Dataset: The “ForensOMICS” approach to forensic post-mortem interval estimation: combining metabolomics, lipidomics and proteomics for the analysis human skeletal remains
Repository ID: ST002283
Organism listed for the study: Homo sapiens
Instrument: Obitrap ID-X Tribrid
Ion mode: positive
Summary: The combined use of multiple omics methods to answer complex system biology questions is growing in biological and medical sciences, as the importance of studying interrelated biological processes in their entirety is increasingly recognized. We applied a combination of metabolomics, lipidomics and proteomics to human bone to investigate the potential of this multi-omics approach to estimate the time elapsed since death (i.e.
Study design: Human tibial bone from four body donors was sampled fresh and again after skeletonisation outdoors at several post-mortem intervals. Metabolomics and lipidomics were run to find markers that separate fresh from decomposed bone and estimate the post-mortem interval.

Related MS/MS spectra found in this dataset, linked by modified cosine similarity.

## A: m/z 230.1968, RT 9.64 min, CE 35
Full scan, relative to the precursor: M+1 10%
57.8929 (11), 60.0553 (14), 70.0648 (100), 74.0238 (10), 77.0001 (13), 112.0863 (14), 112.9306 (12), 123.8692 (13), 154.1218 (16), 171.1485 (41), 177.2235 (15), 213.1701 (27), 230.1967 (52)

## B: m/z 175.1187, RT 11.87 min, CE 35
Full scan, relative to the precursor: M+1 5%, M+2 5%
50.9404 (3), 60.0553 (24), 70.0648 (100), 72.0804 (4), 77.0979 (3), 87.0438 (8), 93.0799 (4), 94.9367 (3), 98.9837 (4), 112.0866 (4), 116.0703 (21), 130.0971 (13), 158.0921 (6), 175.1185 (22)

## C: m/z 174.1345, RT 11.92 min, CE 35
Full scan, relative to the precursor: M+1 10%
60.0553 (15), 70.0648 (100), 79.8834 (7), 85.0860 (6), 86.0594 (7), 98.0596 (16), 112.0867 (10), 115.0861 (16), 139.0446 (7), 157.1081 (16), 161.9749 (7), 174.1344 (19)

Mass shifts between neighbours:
B - C: 0.9842 (+O -HN)
A - C: 56.0623 (+C4H8)

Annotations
B: [M+H]+, C6H14N4O2, C(=N)(N)NCCCC(N)C(=O)O, Arginine [level 2]
C: Ion C6H16N5O+, likely [M+H]+ of C6H15N5O; structure open. Confidence 0.97.
A: Ion C10H24N5O+, likely [M+H]+ of C10H23N5O; structure open.
